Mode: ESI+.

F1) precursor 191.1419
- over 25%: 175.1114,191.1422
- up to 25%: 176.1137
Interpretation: C13H19O+; most likely C13H18O as [M+H]+. No structure assigned. Retention time: 7.4 min.
Fragment ions: 175.1114 = C12H15O+ (loss of CH4); 191.1422 = precursor
Ranked candidates for C13H18O [M+H]+: 1-(4-pentylphenyl)ethanone, CCCCCc1ccc(C(C)=O)cc1: 0.31; other: 0.69

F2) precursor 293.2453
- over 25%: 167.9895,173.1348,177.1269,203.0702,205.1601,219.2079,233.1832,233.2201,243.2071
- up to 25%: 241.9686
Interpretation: No annotation. Retention time: 7.5 min.

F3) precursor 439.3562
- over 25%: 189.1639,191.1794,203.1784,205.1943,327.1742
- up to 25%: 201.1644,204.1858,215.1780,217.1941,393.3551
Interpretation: Ion formula C30H47O2+; adduct and structure open. Retention time: 7.9 min.
Fragment ions: 189.1639 = C14H21+; 191.1794 = C14H23+; 201.1644 = C15H21+; 203.1784 = C15H23+; 205.1943 = C15H25+; 217.1941 = C16H25+

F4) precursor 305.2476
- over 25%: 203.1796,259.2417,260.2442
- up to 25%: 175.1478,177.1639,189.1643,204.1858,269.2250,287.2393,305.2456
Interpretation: C20H33O2+; most likely C20H32O2 as [M+H]+. No structure assigned. Retention time: 8.1 min.
Fragment ions: 175.1478 = C13H19+; 177.1639 = C13H21+; 189.1643 = C14H21+; 203.1796 = C15H23+; 259.2417 = C19H31+ (loss of CH2O2); 269.2250 = C20H29+ (loss of 2 H2O); 305.2456 = precursor
Ranked candidates for C20H32O2 [M+H]+: 8(14)-Abietenic acid, CC(C)C1C=C2CCC3C(C)(C(=O)O)CCCC3(C)C2CC1: 0.31; Dihydroisopimaric acid, CCC1(C)CCC2C(=CCC3C(C)(C(=O)O)CCCC23C)C1: 0.09; C=CC(C)CCC1(C)C(C)CCC2C3(C)CCCC21OC3=O: 0.03; other: 0.57

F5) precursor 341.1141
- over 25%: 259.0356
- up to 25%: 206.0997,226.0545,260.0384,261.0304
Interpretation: C19H21N2S2+; most likely C19H20N2S2 as [M+H]+. No structure assigned. Likely class: Benzothiazoles. Retention time: 8.2 min.
Fragment ions: 206.0997 = C12H16NS+; 259.0356 = C13H11N2S2+ (loss of C6H10)

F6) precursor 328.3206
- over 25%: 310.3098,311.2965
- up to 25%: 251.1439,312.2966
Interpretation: Ion formula C20H42NO2+; adduct and structure open. Retention time: 8.2 min.
Fragment ions: 310.3098 = C20H40NO+ (loss of H2O)

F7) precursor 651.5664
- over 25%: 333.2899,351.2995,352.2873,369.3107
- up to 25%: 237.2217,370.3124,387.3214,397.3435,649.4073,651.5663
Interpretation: C39H75N2O5+; most likely C39H74N2O5 as [M+H]+. No structure assigned. Likely class: Carboxylic acids and derivatives. Retention time: 8.7 min.
Fragment ions: 237.2217 = C16H29O+; 333.2899 = C21H37N2O+; 351.2995 = C21H39N2O2+; 352.2873 = C24H36N2+•; 369.3107 = C21H41N2O3+; 387.3214 = C21H43N2O4+; 397.3435 = C23H45N2O3+; 651.5663 = precursor
Ranked candidates for C39H74N2O5 [M+H]+: CCCCCCCCC=CCCCCCCCC(=O)OC(CCCCCCCCCCCCC)CC(=O)NC(CCCN)C(=O)O (in silico): 0.08; CCCCCCCCC=CCCCCCCCC(=O)OC(CCCCCCCC)CCCCCCC(=O)NC(CCCN)C(=O)O: 0.07; other: 0.85

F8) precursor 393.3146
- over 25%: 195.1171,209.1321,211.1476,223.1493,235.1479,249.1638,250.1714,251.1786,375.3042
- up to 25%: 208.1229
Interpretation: Best ion formula, uncertain: C28H41O+. Retention time: 8.8 min.
Fragment ions: 195.1171 = C15H15+; 209.1321 = C16H17+; 211.1476 = C16H19+; 235.1479 = C18H19+; 249.1638 = C19H21+; 250.1714 = C19H22+•; 251.1786 = C19H23+; 375.3042 = C28H39+ (loss of H2O)

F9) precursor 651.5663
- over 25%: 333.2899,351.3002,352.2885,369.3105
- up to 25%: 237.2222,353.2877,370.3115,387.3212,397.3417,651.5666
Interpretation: C39H75N2O5+; most likely C39H74N2O5 as [M+H]+. No structure assigned. Retention time: 8.9 min.
Fragment ions: 237.2222 = C16H29O+; 333.2899 = C21H37N2O+; 351.3002 = C21H39N2O2+; 352.2885 = C24H36N2+•; 369.3105 = C21H41N2O3+; 387.3212 = C21H43N2O4+; 397.3417 = C23H45N2O3+; 651.5666 = precursor
Ranked candidates for C39H74N2O5 [M+H]+: CCCCCCCCC=CCCCCCCCC(=O)OC(CCCCCCCCCCCCC)CC(=O)NC(CCCN)C(=O)O (in silico): 0.08; CCCCCCCCC=CCCCCCCCC(=O)OC(CCCCCCCC)CCCCCCC(=O)NC(CCCN)C(=O)O: 0.07; other: 0.85

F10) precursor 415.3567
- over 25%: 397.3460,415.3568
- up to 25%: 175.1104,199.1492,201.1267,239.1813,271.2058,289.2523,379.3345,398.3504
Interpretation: Ion formula C28H47O2+; adduct and structure open. Retention time: 9.2 min.
Fragment ions: 201.1267 = C14H17O+; 271.2058 = C19H27O+; 289.2523 = C20H33O+; 379.3345 = C28H43+ (loss of 2 H2O); 397.3460 = C28H45O+ (loss of H2O); 415.3568 = precursor
Ranked candidates: ergosta-7-ene-3beta,5alpha,6beta-triol, CC(C)C(C)CCC(C)C1CCC2C3=CC(O)C4(O)CC(O)CCC4(C)C3CCC21C as [M+H-H2O]+: 0.09; CC(C)CCCC(C)C1CCC2C3C(=O)C4CC45CC(O)CCC5(C)C3CCC12C as [M+H]+: 0.06; CC(C)C(C)CCC(C)C1CCC2C3=CC4OC45CC(O)CCC5(C)C3CCC21C as [M+H]+: 0.04; other: 0.81

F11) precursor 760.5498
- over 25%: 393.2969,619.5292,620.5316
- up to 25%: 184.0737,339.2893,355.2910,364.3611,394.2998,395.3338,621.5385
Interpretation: Ion formula C41H79NO9P+; adduct and structure open. Likely class: Glycerophospholipids. Retention time: 9.3 min.
Fragment ions: 184.0737 = C5H15NO4P+; 339.2893 = C21H39O3+; 619.5292 = C39H71O5+; 621.5385 = C39H74O3P+

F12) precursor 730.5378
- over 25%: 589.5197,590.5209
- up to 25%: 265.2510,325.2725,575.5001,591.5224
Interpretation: Level 3: PE 35:2 | C40H76NO8P | [M+H]+. Sum composition; the individual chains are not resolved. Retention time: 9.4 min.
Fragment ions: 325.2725 = C20H37O3+; 575.5001 = C37H67O4+; 589.5197 = C38H69O4+

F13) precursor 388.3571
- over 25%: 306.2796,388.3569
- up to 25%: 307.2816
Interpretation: Ion formula C26H46NO+; adduct and structure open. Retention time: 9.4 min.
Fragment ions: 306.2796 = C20H36NO+ (loss of C6H10); 388.3569 = precursor

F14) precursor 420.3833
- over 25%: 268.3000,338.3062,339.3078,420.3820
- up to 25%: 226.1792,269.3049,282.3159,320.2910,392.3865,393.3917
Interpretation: Ion formula C27H50NO2+; adduct and structure open. Retention time: 9.6 min.
Fragment ions: 226.1792 = C13H24NO2+; 268.3000 = C18H38N+; 282.3159 = C19H40N+; 338.3062 = C21H40NO2+ (loss of C6H10); 392.3865 = C26H50NO+ (loss of CO); 420.3820 = precursor

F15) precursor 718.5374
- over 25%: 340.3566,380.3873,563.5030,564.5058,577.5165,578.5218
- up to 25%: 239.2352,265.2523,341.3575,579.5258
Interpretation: PE 34:1, C39H76NO8P, [M+H]+; phosphatidylethanolamine by its class-specific fragments. Retention time: 9.9 min.
Fragment ions: 265.2523 = C18H33O+; 340.3566 = C22H46NO+; 380.3873 = C25H50NO+; 563.5030 = C36H67O4+; 577.5165 = C37H69O4+

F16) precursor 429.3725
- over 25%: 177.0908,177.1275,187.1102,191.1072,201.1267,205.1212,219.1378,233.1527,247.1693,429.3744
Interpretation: Ion formula C29H49O2+; adduct and structure open. Retention time: 10.1 min.
Fragment ions: 177.0908 = C11H13O2+; 177.1275 = C12H17O+; 191.1072 = C12H15O2+; 201.1267 = C14H17O+; 205.1212 = C13H17O2+; 219.1378 = C14H19O2+; 233.1527 = C15H21O2+; 247.1693 = C16H23O2+; 429.3744 = precursor
Ranked candidates: Cc1c(C)c2c(c(C)c1O)C=CC(C)(CCCC(C)CCCC(C)CCCC(C)C)O2 as [M+H]+: 0.14; Tocopherylquinone, CC1=C(C)C(=O)C(CCC(C)(O)CCCC(C)CCCC(C)CCCC(C)C)=C(C)C1=O as [M+H-H2O]+: 0.04; other: 0.82

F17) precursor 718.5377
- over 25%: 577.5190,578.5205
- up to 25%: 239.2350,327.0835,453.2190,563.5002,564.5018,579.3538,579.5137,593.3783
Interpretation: Lipid: PE 34:1 (C39H76NO8P, [M+H]+). Only the total of carbons and double bonds is known. Retention time: 12.1 min.
Fragment ions: 563.5002 = C36H67O4+; 577.5190 = C37H69O4+

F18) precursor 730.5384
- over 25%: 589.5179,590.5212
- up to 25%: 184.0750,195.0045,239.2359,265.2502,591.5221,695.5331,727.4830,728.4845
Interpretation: Ion formula C40H77NO8P+; adduct and structure open. Retention time: 12.1 min.
Fragment ions: 184.0750 = C12H10NO+; 195.0045 = C5H8O6P+; 239.2359 = C16H31O+; 589.5179 = C38H69O4+

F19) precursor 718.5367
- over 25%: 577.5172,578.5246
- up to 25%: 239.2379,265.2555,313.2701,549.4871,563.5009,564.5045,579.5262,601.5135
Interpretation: Fragments are those of a phosphatidylethanolamine. Mass fits PE 34:1, C39H76NO8P, as [M+H]+. Retention time: 12.2 min.
Fragment ions: 239.2379 = C16H31O+; 549.4871 = C35H65O4+; 563.5009 = C36H67O4+; 577.5172 = C37H69O4+; 578.5246 = C33H73NO4P+

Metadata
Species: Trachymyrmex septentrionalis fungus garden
Acquired on: maXis
This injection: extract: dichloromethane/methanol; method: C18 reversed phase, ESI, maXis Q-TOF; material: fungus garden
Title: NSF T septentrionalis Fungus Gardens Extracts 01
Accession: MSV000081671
